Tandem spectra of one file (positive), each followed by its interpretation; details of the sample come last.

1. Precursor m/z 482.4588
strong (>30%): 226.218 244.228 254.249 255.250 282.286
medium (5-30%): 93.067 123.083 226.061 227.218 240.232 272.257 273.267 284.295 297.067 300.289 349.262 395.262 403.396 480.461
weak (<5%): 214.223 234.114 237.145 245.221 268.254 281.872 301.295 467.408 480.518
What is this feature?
Likely formula C30H59NO3 ([M+H]+, ion C30H60NO3+). Class: Fatty Acyls. Confidence 0.94. Retention 9.7 min.
Possible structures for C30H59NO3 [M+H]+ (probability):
- CCCCCCCCCCCCCCCC(=O)OCCNC(=O)CCCCCCCCCCC (in silico) 0.16
- none of these 0.84
Fragment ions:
- 226.218 = C14H28NO+
- 240.232 = C15H30NO+
- 244.228 = C14H30NO2+
- 254.249 = C16H32NO+
- 272.257 = C16H34NO2+
- 284.295 = C18H38NO+
- 300.289 = C18H38NO2+
- 403.396 = C28H51O+ (C2H9NO2 lost)

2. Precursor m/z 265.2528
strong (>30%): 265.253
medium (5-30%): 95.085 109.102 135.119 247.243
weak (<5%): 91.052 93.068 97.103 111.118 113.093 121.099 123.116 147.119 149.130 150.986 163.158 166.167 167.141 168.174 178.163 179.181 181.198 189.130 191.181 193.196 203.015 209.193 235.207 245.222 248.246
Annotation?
Composition C18H33O+; not identified further. Confidence 1.00. Retention 7.8 min.
Fragment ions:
- 95.085 = C7H11+
- 109.102 = C8H13+
- 111.118 = C8H15+
- 191.181 = C14H23+ (C4H10O lost)
- 193.196 = C14H25+ (C4H8O lost)
- 235.207 = C16H27O+ (C2H6 lost)
- 247.243 = C18H31+ (H2O lost)
- 265.253 = C18H33O+ (precursor)

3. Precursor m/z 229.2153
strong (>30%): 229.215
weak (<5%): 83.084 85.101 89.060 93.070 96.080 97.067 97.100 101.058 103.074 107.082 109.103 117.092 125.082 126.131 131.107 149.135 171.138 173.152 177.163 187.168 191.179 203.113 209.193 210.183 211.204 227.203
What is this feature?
Composition C14H29O2+; not identified further. Class: Fatty Acyls. Possibly formed in the source. Confidence 1.00. Retention 6.9 min.
Fragment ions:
- 85.101 = C6H13+
- 93.070 = C7H9+
- 103.074 = C5H11O2+
- 109.103 = C8H13+
- 117.092 = C6H13O2+
- 131.107 = C7H15O2+ (C7H14 lost)
- 171.138 = C10H19O2+ (C4H10 lost)
- 177.163 = C13H21+ (CH8O2 lost)
- 187.168 = C11H23O2+ (C3H6 lost)
- 229.215 = C14H29O2+ (precursor)

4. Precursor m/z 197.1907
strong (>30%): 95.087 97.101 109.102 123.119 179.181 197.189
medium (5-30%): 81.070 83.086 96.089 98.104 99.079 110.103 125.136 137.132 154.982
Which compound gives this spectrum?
Composition C13H25O+; not identified further. Confidence 1.00. Retention 6.5 min.
Fragment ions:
- 81.070 = C6H9+
- 83.086 = C6H11+
- 95.087 = C7H11+
- 97.101 = C7H13+
- 109.102 = C8H13+ (C5H12O lost)
- 137.132 = C10H17+ (C3H8O lost)
- 197.189 = C13H25O+ (precursor)

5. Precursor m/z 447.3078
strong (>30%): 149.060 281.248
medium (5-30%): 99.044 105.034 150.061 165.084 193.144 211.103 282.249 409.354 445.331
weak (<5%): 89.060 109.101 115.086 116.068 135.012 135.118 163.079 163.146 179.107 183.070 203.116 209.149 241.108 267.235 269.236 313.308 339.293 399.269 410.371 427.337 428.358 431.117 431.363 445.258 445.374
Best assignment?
Likely formula C27H42O5 ([M+H]+, ion C27H43O5+). Class: Benzene and substituted derivatives. Confidence 0.91. Retention 8.4 min.
Possible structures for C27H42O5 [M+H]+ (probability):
- CCCCCCC=CCCCCCCCC(=O)OCCOCCOC(=O)c1ccccc1 (in silico) 0.21
- none of these 0.79
Fragment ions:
- 99.044 = C5H7O2+
- 105.034 = C7H5O+
- 149.060 = C9H9O2+
- 193.144 = C9H21O4+
- 241.108 = C12H17O5+
- 281.248 = C18H33O2+

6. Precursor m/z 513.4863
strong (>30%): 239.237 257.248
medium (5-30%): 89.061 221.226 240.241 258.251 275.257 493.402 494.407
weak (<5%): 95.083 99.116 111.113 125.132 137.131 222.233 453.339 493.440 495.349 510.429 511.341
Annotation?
Composition C32H65O4+; not identified further. Confidence 0.96. Retention 7.7 min.
Fragment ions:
- 221.226 = C16H29+
- 239.237 = C16H31O+
- 257.248 = C16H33O2+
- 275.257 = C16H35O3+

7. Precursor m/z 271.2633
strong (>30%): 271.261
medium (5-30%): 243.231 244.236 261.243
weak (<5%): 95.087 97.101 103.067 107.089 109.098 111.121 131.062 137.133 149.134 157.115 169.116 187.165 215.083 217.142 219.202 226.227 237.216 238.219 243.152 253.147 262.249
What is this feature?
Likely formula C17H34O2 ([M+H]+, ion C17H35O2+). Class: Fatty Acyls. Confidence 0.95. Retention 8.5 min.
Possible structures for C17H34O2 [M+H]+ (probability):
- Ethyl pentadecanoate, CCCCCCCCCCCCCCC(=O)OCC 0.44
- none of these 0.56
Fragment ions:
- 95.087 = C7H11+
- 97.101 = C7H13+
- 137.133 = C10H17+
- 149.134 = C11H17+
- 243.231 = C15H31O2+ (C2H4 lost)
- 271.261 = C17H35O2+ (precursor)

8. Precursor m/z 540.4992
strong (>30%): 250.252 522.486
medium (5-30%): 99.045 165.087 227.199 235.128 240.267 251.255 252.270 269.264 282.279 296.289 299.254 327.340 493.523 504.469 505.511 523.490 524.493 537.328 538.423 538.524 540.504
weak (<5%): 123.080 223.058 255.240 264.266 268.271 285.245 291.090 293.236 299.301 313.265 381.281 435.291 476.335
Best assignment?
Composition C33H66NO4+; not identified further. Confidence 0.99. Retention 9.3 min.
Fragment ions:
- 99.045 = C5H7O2+
- 123.080 = C8H11O+
- 250.252 = C17H32N+
- 252.270 = C17H34N+
- 282.279 = C18H36NO+
- 522.486 = C33H64NO3+ (H2O lost)
- 540.504 = C33H66NO4+ (precursor)

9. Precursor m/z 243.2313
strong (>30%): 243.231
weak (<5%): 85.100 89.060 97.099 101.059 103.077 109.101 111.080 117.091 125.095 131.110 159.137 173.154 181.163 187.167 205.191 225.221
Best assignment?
Composition C15H31O2+; not identified further. Class: Fatty Acyls. Confidence 1.00. Retention 7.4 min.
Fragment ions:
- 101.059 = C5H9O2+
- 103.077 = C5H11O2+
- 109.101 = C8H13+
- 111.080 = C7H11O+
- 117.091 = C6H13O2+
- 159.137 = C9H19O2+ (C6H12 lost)
- 173.154 = C10H21O2+ (C5H10 lost)
- 225.221 = C15H29O+ (H2O lost)
- 243.231 = C15H31O2+ (precursor)

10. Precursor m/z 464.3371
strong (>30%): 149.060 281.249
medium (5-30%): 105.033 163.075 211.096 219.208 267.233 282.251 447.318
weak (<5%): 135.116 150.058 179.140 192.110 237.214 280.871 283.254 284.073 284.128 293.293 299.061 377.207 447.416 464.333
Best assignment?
Likely formula C27H42O5 ([M+NH4]+, ion C27H46NO5+). Class: Benzene and substituted derivatives. Confidence 0.94. Retention 8.4 min.
Possible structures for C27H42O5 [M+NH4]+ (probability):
- CCCCCCC=CCCCCCCCC(=O)OCCOCCOC(=O)c1ccccc1 (in silico) 0.22
- none of these 0.78
Fragment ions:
- 105.033 = C7H5O+
- 149.060 = C9H9O2+
- 163.075 = C10H11O2+
- 211.096 = C11H15O4+
- 267.233 = C17H31O2+
- 281.249 = C18H33O2+
- 464.333 = C27H46NO5+ (precursor)

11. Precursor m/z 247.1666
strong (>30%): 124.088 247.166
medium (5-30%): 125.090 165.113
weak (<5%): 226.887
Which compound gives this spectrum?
Composition C12H19N6+; not identified further. Confidence 0.92. Retention 9.9 min.
Fragment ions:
- 124.088 = C6H10N3+
- 165.113 = C8H13N4+ (C4H6N2 lost)
- 247.166 = C12H19N6+ (precursor)

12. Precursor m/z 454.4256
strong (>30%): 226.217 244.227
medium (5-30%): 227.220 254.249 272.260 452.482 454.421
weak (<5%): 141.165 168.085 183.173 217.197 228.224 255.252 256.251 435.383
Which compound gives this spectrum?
Likely formula C28H55NO3 ([M+H]+, ion C28H56NO3+). Class: Fatty Acyls. Confidence 0.98. Retention 9.2 min.
Possible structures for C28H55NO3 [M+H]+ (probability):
- CCCCCCCCCCCCCC(=O)OCCNC(=O)CCCCCCCCCCC (in silico) 0.16
- N-dodecanoyl-N-(2-hydroxyethyl)tetradecanamide, CCCCCCCCCCCCCC(=O)N(CCO)C(=O)CCCCCCCCCCC 0.04
- none of these 0.80
Fragment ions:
- 226.217 = C14H28NO+
- 244.227 = C14H30NO2+
- 254.249 = C16H32NO+
- 272.260 = C16H34NO2+
- 454.421 = C28H56NO3+ (precursor)

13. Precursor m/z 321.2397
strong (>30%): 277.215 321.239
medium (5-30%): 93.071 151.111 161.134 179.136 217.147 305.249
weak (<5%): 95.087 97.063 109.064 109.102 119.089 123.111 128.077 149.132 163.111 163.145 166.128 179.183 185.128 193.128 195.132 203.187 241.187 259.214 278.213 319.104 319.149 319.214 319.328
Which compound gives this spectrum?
Composition C18H34NaO3+; not identified further. This ion alone may not settle the call. Confidence 0.98. Retention 7.3 min.
Fragment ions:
- 93.071 = C7H9+
- 97.063 = C4H10NaO+
- 109.064 = C7H9O+
- 109.102 = C8H13+
- 161.134 = C12H17+
- 163.111 = C11H15O+
- 321.239 = C18H34NaO3+ (precursor)

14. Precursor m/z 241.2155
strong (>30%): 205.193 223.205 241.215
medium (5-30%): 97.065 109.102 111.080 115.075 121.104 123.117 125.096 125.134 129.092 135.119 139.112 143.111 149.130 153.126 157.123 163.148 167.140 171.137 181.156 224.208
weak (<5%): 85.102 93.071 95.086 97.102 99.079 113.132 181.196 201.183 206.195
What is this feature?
Likely formula C15H28O2 ([M+H]+, ion C15H29O2+). Confidence 0.93. Retention 6.9 min.
Fragment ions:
- 93.071 = C7H9+
- 97.065 = C6H9O+
- 97.102 = C7H13+
- 109.102 = C8H13+
- 111.080 = C7H11O+
- 113.132 = C8H17+
- 115.075 = C6H11O2+
- 123.117 = C9H15+
- 125.096 = C8H13O+
- 125.134 = C9H17+
- 129.092 = C7H13O2+
- 139.112 = C9H15O+
- 157.123 = C9H17O2+ (C6H12 lost)
- 163.148 = C12H19+ (C3H10O2 lost)
- 171.137 = C10H19O2+ (C5H10 lost)
- 181.196 = C13H25+ (C2H4O2 lost)
- 223.205 = C15H27O+ (H2O lost)
- 241.215 = C15H29O2+ (precursor)

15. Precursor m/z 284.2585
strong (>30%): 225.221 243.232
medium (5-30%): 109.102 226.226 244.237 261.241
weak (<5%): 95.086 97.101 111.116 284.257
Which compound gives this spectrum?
Composition C17H34NO2+; not identified further. Confidence 0.94. Retention 7.3 min.
Fragment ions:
- 109.102 = C8H13+
- 225.221 = C15H29O+ (C2H5NO lost)
- 243.232 = C15H31O2+ (C2H3N lost)
- 284.257 = C17H34NO2+ (precursor)

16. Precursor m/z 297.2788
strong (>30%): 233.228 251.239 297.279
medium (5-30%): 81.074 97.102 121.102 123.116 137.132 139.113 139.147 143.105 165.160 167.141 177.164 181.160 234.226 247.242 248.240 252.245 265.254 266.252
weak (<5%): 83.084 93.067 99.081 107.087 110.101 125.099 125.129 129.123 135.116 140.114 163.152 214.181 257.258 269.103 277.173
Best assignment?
Composition C19H37O2+; not identified further. Class: Fatty Acyls. Confidence 0.97. Retention 8.6 min.
Fragment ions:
- 97.102 = C7H13+
- 99.081 = C6H11O+
- 107.087 = C8H11+
- 121.102 = C9H13+
- 123.116 = C9H15+
- 135.116 = C10H15+
- 137.132 = C10H17+
- 139.113 = C9H15O+
- 139.147 = C10H19+
- 181.160 = C12H21O+
- 233.228 = C17H29+ (C2H8O2 lost)
- 247.242 = C18H31+ (CH6O2 lost)
- 251.239 = C17H31O+ (C2H6O lost)
- 265.254 = C18H33O+ (CH4O lost)
- 297.279 = C19H37O2+ (precursor)

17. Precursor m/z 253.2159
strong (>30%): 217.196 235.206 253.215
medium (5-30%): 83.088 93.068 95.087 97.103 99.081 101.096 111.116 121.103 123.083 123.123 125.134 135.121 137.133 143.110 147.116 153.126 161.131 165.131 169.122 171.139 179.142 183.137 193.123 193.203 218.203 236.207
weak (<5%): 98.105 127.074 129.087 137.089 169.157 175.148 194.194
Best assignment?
Composition C16H29O2+; not identified further. Confidence 0.99. Retention 6.8 min.
Fragment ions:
- 95.087 = C7H11+
- 99.081 = C6H11O+
- 101.096 = C6H13O+
- 111.116 = C8H15+
- 125.134 = C9H17+
- 137.133 = C10H17+
- 169.122 = C10H17O2+ (C6H12 lost)
- 171.139 = C10H19O2+ (C6H10 lost)
- 175.148 = C13H19+ (C3H10O2 lost)
- 179.142 = C12H19O+ (C4H10O lost)
- 183.137 = C11H19O2+ (C5H10 lost)
- 217.196 = C16H25+ (2 H2O lost)
- 235.206 = C16H27O+ (H2O lost)
- 253.215 = C16H29O2+ (precursor)

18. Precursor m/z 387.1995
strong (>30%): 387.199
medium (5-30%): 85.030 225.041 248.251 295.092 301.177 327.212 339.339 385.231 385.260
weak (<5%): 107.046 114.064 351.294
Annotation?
Not annotated. Retention 9.2 min.

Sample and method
Organism or sample type: Homo sapiens
MS platform: maXis
Preparation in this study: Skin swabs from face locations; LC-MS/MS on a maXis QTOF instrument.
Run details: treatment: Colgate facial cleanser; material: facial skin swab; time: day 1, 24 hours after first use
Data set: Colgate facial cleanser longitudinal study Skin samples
Tags: Facial cleanser, skin, temporal
Repository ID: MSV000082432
